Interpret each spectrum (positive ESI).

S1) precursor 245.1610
60.045;2[C2H6NO+] 70.066;22[C4H8N+] 71.050;3[C4H7O+] 71.061;12[C3H7N2+] 72.045;3[C3H6NO+] 72.082;4[C4H10N+] 88.087;7[C3H10N3+] 112.076;8[C6H10NO+] 112.896;12 114.092;9[C6H12NO+] 115.087;20[C5H11N2O+] 116.071;19[C5H10NO2+] 139.087;2[C7H11N2O+] 140.118;2[C7H14N3+] 157.097;10[C7H13N2O2+ (loss of C3H8N2O)] 158.081;43[C7H12NO3+ (loss of C3H9N3)] 158.129;6[C7H16N3O+ (loss of C3H5NO2)] 175.108;7[C7H15N2O3+ (loss of C3H6N2)] 200.103;4[C8H14N3O3+ (loss of C2H7N)] 203.150;19[C8H19N4O2+ (loss of C2H2O)] 214.118;2[C9H16N3O3+ (loss of CH5N)] 228.135;3[C10H18N3O3+ (loss of NH3)] 245.161;100[C10H21N4O3+ (precursor)]
Likely formula C10H20N4O3 ([M+H]+, ion C10H21N4O3+). Likely class: Carboxylic acids and derivatives. Confidence 0.97. Retention 40 s.
Ranked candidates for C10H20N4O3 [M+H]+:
CC(=O)NC(CCCNC(=N)N(C)C)C(=O)O (in silico) 0.10
CN=C(NC)NCCCC(NC(C)=O)C(=O)O (in silico) 0.04
something else 0.86

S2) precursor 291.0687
85.029;10[C4H5O2+] 127.039;5[C6H7O3+] 129.016;100[C3H6NaO4+] 185.042;71[C6H10NaO5+] 291.069;69[C9H16NaO9+ (precursor)]
Likely formula C9H16O9 ([M+Na]+, ion C9H16NaO9+). Confidence 1.00. Retention 38 s.
Ranked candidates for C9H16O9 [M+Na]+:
2-(beta-mannosyl)-glyceric acid, O=C(O)C(CO)OC1OC(CO)C(O)C(O)C1O 0.16
beta-mannosylglycerate, O=C(OC1OC(CO)C(O)C(O)C1O)C(O)CO 0.04
something else 0.80

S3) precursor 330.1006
74.024;5[C2H4NO2+] 74.097;7[C4H12N+] 104.053;7[C4H10NS+] 107.050;58[C7H7O+] 119.048;8 123.044;16[C7H7O2+] 135.068;28[C8H9NO+•] 146.060;64[C9H8NO+] 147.044;10[C9H7O2+] 149.027;71[C5H9O3S+] 164.071;10[C9H10NO2+] 165.055;39[C9H9O3+] 174.091;25[C11H12NO+] 192.065;82[C10H10NO3+] 220.097;100[C12H14NO3+] 238.071;15 266.102;20 284.095;41 319.835;6
Likely formula C14H19NO6S ([M+H]+, ion C14H20NO6S+). Likely class: Carboxylic acids and derivatives. Confidence 0.99. Retention 62 s.
Ranked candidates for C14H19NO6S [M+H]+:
C[S+]([O-])CCC(NC(Cc1ccc(O)cc1)C(=O)O)C(=O)O (in silico) 0.22
something else 0.78

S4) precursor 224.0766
83.013;10[C4H3O2+] 83.034;5 125.024;9[C6H5O3+ (loss of CH9NO4)] 129.986;8 143.034;100[C6H7O4+ (loss of CH7NO3)] 153.018;8 161.044;17[C6H9O5+ (loss of CH5NO2)] 165.055;11 171.028;10 178.072;7[C6H12NO5+ (loss of CH2O2)] 189.039;11[C7H9O6+ (loss of H2O + NH3)] 200.971;8
Likely formula C7H10O7 ([M+NH4]+, ion C7H14NO7+). Likely class: Carboxylic acids and derivatives. Confidence 1.00. Retention 57 s.
Ranked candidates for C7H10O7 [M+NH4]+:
Homocitric acid, O=C(O)CCC(O)(CC(=O)O)C(=O)O 0.23
2-methylcitrate, CC(C(=O)O)C(O)(CC(=O)O)C(=O)O 0.13
3-(carboxymethyl)-3-hydroxypentanedioic acid, O=C(O)CC(O)(CC(=O)O)CC(=O)O 0.06
2-methylisocitrate, CC(O)(C(=O)O)C(CC(=O)O)C(=O)O 0.04
something else 0.54

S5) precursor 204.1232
60.081;17[C3H10N+] 85.029;100[C4H5O2+] 145.050;14[C6H9O4+ (loss of C3H9N)] 204.121;26
Ion formula C9H18NO4+; adduct and structure open. Confidence 1.00. Retention 39 s.

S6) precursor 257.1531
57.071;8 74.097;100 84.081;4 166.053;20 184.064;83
No annotation. Retention 43 s.

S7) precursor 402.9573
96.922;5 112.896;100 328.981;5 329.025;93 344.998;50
Not annotated. Retention 40 s.

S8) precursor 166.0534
56.050;7[C3H6N+] 74.024;15[C2H4NO2+ (loss of C3H8OS)] 84.081;100[C5H10N+ (loss of H2O3S)] 86.097;8[C5H12N+ (loss of SO3)] 88.076;5[C4H10NO+ (loss of CH2O2S)] 107.073;7 118.087;21[C5H12NO2+ (loss of OS)] 120.081;5 128.987;4 138.055;8 143.003;11 166.053;44[C5H12NO3S+ (precursor)]
Likely formula C5H11NO3S ([M+H]+, ion C5H12NO3S+). Confidence 0.96. Retention 42 s.
Ranked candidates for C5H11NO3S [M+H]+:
Piperidine-4-sulfonic acid, O=S(=O)(O)C1CCNCC1 0.29
something else 0.71

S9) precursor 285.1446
138.055;3[C7H8NO2+] 195.113;4[C10H15N2O2+ (loss of C3H6O3)] 197.092;61[C9H13N2O3+ (loss of C4H8O2)] 226.131;24[C11H18N2O3+•] 239.103;4[C11H15N2O4+ (loss of C2H6O)] 241.082;38[C10H13N2O5+ (loss of C3H8)] 270.121;24[C12H18N2O5+•] 285.145;100[C13H21N2O5+ (precursor)]
[M+H]+ of Palythene (C13H20N2O5); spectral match. CC=CNC1=C(OC)C(=NCC(=O)O)CC(O)(CO)C1 Could also be CCC=NC1=C(OC)C(=NCC(=O)O)CC(O)(CO)C1. (Organic acids and derivatives / Carboxylic acids and derivatives). Retention 56 s.

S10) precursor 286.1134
61.029;9[C2H5O2+] 69.034;14[C4H5O+] 73.029;6[C3H5O2+] 85.029;100[C4H5O2+] 87.045;5[C4H7O2+] 91.040;15[C3H7O3+] 97.029;6[C5H5O2+] 127.039;42[C6H7O3+] 145.050;48[C6H9O4+] 163.060;50[C6H11O5+]
Likely formula C9H16O9 ([M+NH4]+, ion C9H20NO9+). Confidence 0.98. Retention 43 s.

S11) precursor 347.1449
163.086;2[C9H11N2O+] 164.071;2 179.081;3 182.081;2[C9H12NO3+] 185.092;5[C8H13N2O3+] 186.100;13 187.084;3 195.077;2[C9H11N2O3+] 197.092;4[C9H13N2O3+] 199.108;3[C9H15N2O3+] 200.116;15 209.092;5[C10H13N2O3+] 226.132;2 227.103;8[C10H15N2O4+] 230.089;3 231.074;2 243.098;2[C10H15N2O5+ (piece *NC1=C(OC)C(=NCC(=O)O)CC(O)(CO)C1)] 244.105;3 244.142;7 270.120;2 288.095;2 288.132;4[C12H20N2O6+•] 303.119;39 314.111;2 332.121;2 347.145;100[C14H23N2O8+ (precursor)]
Level 2: Porphyra-334 | C14H22N2O8 | [M+H]+ | COC1=C(NC(C(=O)O)C(C)O)CC(O)(CO)CC1=NCC(=O)O. Compound class: Organic acids and derivatives / Carboxylic acids and derivatives. Retention 45 s.

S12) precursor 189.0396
55.018;21[C3H3O+] 83.013;5[C4H3O2+] 87.044;6[C4H7O2+] 97.029;9[C5H5O2+ (loss of C2H4O4)] 115.039;100[C5H7O3+ (loss of C2H2O3)] 116.985;22 125.024;11[C6H5O3+ (loss of CH2O2 + H2O)] 143.034;19[C6H7O4+ (loss of CH2O2)] 160.955;5 168.056;5 171.028;10
Ion formula C7H9O6+; adduct and structure open. Confidence 1.00. Retention 52 s.
Ranked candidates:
Homocitric acid, O=C(O)CCC(O)(CC(=O)O)C(=O)O as [M+H-H2O]+ 0.25
Homoisocitric acid, O=C(O)CCC(C(=O)O)C(O)C(=O)O as [M+H-H2O]+ 0.08
2,3-dioxoheptanedioic acid, O=C(O)CCCC(=O)C(=O)C(=O)O as [M+H]+ 0.07
2,6-dioxoheptanedioic acid, O=C(O)C(=O)CCCC(=O)C(=O)O as [M+H]+ 0.05
something else 0.55

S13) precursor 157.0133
68.998;44[C3HO2+ (loss of C3H4O3)] 111.008;100[C5H3O3+ (loss of CH2O2)] 129.019;8[C5H5O4+ (loss of CO)] 139.003;62 157.013;9[C6H5O5+ (precursor)]
Likely formula C6H4O5 ([M+H]+, ion C6H5O5+). Confidence 0.81. Retention 60 s.
Ranked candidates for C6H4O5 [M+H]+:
2-hydroxy-6-oxopyran-4-carboxylic acid, O=C(O)c1cc(O)oc(=O)c1 0.11
2,5-Furandicarboxylic acid, O=C(O)c1ccc(C(=O)O)o1 0.08
4-hydroxy-6-oxopyran-3-carboxylic acid, O=C(O)c1coc(=O)cc1O 0.06
4-hydroxy-6-oxopyran-2-carboxylic acid, O=C(O)c1cc(O)cc(=O)o1 0.05
something else 0.70

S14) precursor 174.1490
58.066;10[C3H8N+] 59.074;8 60.081;34[C3H10N+] 69.071;6[C5H9+] 73.066;3[C4H9O+] 118.065;3 132.081;8 159.105;2 174.149;100[C9H20NO2+ (precursor)]
Ion formula C9H20NO2+; adduct and structure open. Likely class: Carboxylic acids and derivatives. Confidence 0.99. Retention 55 s.
Ranked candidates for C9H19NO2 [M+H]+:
3-methyl-2-(trimethylammonio)pentanoate, CCC(C)C(C(=O)[O-])[N+](C)(C)C 0.10
[(1S)-1-carboxy-3-methylbutyl]-trimethylazanium, CC(C)CC(C(=O)[O-])[N+](C)(C)C 0.03
something else 0.87

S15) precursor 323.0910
73.029;6[C3H5O2+] 84.045;30[C4H6NO+] 105.001;100[C3H5O2S+] 130.050;14[C5H8NO3+] 148.043;8[C5H10NO2S+] 177.022;89[C6H9O4S+] 194.048;24[C6H12NO4S+]
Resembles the [M+H]+ spectrum of Glutamyl-S-allylcysteine (C=CCSCC(NC(=O)CCC(N)C(=O)O)C(=O)O, m/z 291.1009); the precursor differs by +O2. So [M+H]+ of C11H18N2O7S. Probably two more oxygens; the site is not known. The formula is firmer than the structure. Retention 50 s.

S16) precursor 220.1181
72.045;14[C3H6NO+] 85.065;8[C5H9O+] 90.055;100[C3H8NO2+] 95.049;5[C6H7O+] 98.024;16[C4H4NO2+] 103.076;7[C5H11O2+ (piece *C(O)C(C)(C)CO)] 116.034;15[C4H6NO3+ (piece *C(=O)NCCC(=O)O)] 124.076;15[C7H10NO+ (loss of C2H8O4)] 142.086;7 166.085;4 184.097;17[C9H14NO3+ (loss of 2 H2O)] 196.941;18 202.108;27[C9H16NO4+ (loss of H2O)] 214.950;4 220.118;14[C9H18NO5+ (precursor)]
Level 2: pantothenic acid | C9H17NO5 | [M+H]+ | C(CNC(=O)C(O)C(C)(C)CO)C(=O)O. Compound class: Organooxygen compounds. Retention 82 s.

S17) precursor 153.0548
69.071;3[C5H9+ (loss of C3O3)] 70.942;3 71.952;3 79.055;6[C6H7+ (loss of C2H2O3)] 83.050;3[C5H7O+ (loss of C3H2O2)] 91.055;3[C7H7+ (loss of CH2O3)] 93.070;7 95.050;4[C6H7O+ (loss of C2H2O2)] 97.065;3[C6H9O+ (loss of C2O2)] 105.044;2 107.049;3[C7H7O+ (loss of CH2O2)] 107.086;8 109.065;4[C7H9O+ (loss of CO2)] 110.036;8[C6H6O2+•] 111.044;6[C6H7O2+ (loss of C2H2O)] 111.080;4 111.969;3 125.060;5[C7H9O2+ (loss of CO)] 125.097;4 129.986;8 130.018;3 131.018;2 135.044;3[C8H7O2+ (loss of H2O)] 135.080;4 138.031;35[C7H6O3+•] 153.055;100[C8H9O3+ (precursor)]
Ion formula C8H9O3+; adduct and structure open. Confidence 1.00. Retention 89 s.

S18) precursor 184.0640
58.066;4[C3H8N+] 84.081;100[C5H10N+ (loss of H4O4S)] 86.097;15[C5H12N+ (loss of H2O4S)] 88.076;19[C4H10NO+ (loss of CH4O3S)] 166.053;96[C5H12NO3S+ (loss of H2O)] 184.064;78[C5H14NO4S+ (precursor)]
Ion formula C5H14NO4S+; adduct and structure open. Likely class: Organic sulfonic acids and derivatives. Confidence 1.00. Retention 44 s.

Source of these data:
Source given for the study: environmental samples
Instrument: Q Exactive HF
Preparation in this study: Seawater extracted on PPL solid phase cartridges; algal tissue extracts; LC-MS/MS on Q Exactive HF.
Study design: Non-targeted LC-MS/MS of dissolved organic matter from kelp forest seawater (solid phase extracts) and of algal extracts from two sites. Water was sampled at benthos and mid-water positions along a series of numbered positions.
Sample metadata: material: algal tissue extract; setting: kelp forest site 1
Project: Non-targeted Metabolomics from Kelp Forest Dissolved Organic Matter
